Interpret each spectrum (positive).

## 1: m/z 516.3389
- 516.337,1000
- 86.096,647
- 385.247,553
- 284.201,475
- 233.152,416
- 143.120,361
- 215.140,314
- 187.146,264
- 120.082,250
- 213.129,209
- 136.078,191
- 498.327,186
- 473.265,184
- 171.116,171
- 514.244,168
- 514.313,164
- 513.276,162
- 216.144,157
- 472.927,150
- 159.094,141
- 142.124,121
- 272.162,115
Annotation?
Ion C24H46N5O7+, likely [M+H]+ of C24H45N5O7; structure open. tR 3.7 min.
Peaks:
86.096 = C5H12N+
120.082 = C8H10N+
136.078 = C8H10NO+
142.124 = C8H16NO+
187.146 = C9H19N2O2+
213.129 = C15H17O+
215.140 = C10H19N2O3+
233.152 = C10H21N2O4+
272.162 = C12H22N3O4+
284.201 = C14H26N3O3+
498.327 = C24H44N5O6+ (H2O lost)
516.337 = precursor

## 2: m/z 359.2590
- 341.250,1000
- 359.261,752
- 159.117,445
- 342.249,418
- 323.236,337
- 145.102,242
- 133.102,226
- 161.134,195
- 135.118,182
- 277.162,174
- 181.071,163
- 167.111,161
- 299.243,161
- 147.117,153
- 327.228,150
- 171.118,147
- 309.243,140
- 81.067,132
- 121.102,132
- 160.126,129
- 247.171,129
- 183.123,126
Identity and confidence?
Composition C23H35O3+; not identified further. tR 4.5 min.
Peaks:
121.102 = C9H13+
133.102 = C10H13+
135.118 = C10H15+
145.102 = C11H13+
147.117 = C11H15+
159.117 = C12H15+
161.134 = C12H17+
171.118 = C13H15+
247.171 = C16H23O2+
309.243 = C19H33O3+ (C4H2 lost)
323.236 = C23H31O+ (2 H2O lost)
341.250 = C23H33O2+ (H2O lost)
359.261 = precursor

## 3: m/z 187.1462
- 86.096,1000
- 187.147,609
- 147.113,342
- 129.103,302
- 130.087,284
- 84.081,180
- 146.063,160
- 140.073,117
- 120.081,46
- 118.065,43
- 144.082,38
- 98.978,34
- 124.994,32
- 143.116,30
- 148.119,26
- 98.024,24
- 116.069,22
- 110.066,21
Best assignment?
Composition C9H19N2O2+; not identified further. tR 1.7 min.
Peaks:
84.081 = C5H10N+
86.096 = C5H12N+
120.081 = C8H10N+ (CH9NO2 lost)
129.103 = C6H13N2O+ (C3H6O lost)
130.087 = C6H12NO2+ (C3H7N lost)
147.113 = C6H15N2O2+ (C3H4 lost)
187.147 = precursor

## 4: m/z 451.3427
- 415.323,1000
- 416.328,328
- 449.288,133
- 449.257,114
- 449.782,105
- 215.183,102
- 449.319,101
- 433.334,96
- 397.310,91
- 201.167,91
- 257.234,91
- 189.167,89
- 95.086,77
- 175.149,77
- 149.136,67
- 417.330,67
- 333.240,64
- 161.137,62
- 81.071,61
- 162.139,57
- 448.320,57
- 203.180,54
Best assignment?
Composition C27H47O5+; not identified further. tR 6.7 min.
Peaks:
81.071 = C6H9+
95.086 = C7H11+
175.149 = C13H19+
189.167 = C14H21+
201.167 = C15H21+
203.180 = C15H23+
397.310 = C27H41O2+ (3 H2O lost)
415.323 = C27H43O3+ (2 H2O lost)
433.334 = C27H45O4+ (H2O lost)

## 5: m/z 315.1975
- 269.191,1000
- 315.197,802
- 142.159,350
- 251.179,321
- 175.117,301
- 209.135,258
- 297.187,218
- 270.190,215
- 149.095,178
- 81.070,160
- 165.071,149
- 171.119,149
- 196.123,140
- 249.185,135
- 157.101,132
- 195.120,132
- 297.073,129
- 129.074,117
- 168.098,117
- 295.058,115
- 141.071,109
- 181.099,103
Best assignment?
Composition C20H27O3+; not identified further. tR 5.2 min.
Peaks:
81.070 = C6H9+
141.071 = C11H9+
157.101 = C12H13+
165.071 = C13H9+
171.119 = C13H15+
209.135 = C16H17+
249.185 = C16H25O2+ (C4H2O lost)
251.179 = C19H23+ (CH2O2 + H2O lost)
269.191 = C19H25O+ (CH2O2 lost)
297.187 = C20H25O2+ (H2O lost)
315.197 = precursor

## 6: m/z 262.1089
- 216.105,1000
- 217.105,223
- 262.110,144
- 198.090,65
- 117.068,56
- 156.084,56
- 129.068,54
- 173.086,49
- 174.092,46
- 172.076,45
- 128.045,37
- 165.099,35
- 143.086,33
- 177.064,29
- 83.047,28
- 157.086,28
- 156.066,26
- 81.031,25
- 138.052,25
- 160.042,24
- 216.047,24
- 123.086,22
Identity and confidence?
Ion C14H16NO4+, likely [M+H]+ of C14H15NO4; structure open. tR 3.6 min.
Peaks:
172.076 = C11H10NO+ (C3H6O3 lost)
174.092 = C11H12NO+ (C3H4O3 lost)
216.105 = C13H14NO2+ (CH2O2 lost)
262.110 = precursor

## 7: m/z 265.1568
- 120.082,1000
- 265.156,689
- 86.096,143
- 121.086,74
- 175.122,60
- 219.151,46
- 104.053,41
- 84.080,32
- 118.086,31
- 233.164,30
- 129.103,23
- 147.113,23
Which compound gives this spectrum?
Formula C14H20N2O3, ion [M+H]+. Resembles Phenylalanylvaline (CC(C)C(NC(=O)C(N)Cc1ccccc1)C(=O)O) but not peak for peak; possibly an isomer. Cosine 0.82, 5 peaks. tR 2.0 min.
Peaks:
84.080 = C5H10N+
86.096 = C5H12N+
118.086 = C5H12NO2+
120.082 = C8H10N+
129.103 = C6H13N2O+
175.122 = C11H15N2+ (C3H6O3 lost)
219.151 = C13H19N2O+ (CH2O2 lost)
265.156 = precursor

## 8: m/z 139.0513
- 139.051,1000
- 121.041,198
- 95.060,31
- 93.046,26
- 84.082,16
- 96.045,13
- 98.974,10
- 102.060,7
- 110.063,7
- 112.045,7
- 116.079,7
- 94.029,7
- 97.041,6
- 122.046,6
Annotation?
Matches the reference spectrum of Urocanic acid. Formula C6H6N2O2, ion [M+H]+, structure O=C(O)C=Cc1c[nH]cn1. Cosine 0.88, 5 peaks. tR 0.3 min.
Peaks:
93.046 = C5H5N2+ (CH2O2 lost)
95.060 = C5H7N2+ (CO2 lost)
97.041 = C4H5N2O+ (C2H2O lost)
121.041 = C6H5N2O+ (H2O lost)
139.051 = precursor

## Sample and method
Source: Mus musculus
Mass spectrometer: maXis
Genotype: Cd8a knockout
Time: 11 months
Antibiotics: none
Material: feces
Strain: C57Bl/6
Health: obese, CD8KO
Extract: ethanol-water (9:1)
Treatment: high-fat diet
Method: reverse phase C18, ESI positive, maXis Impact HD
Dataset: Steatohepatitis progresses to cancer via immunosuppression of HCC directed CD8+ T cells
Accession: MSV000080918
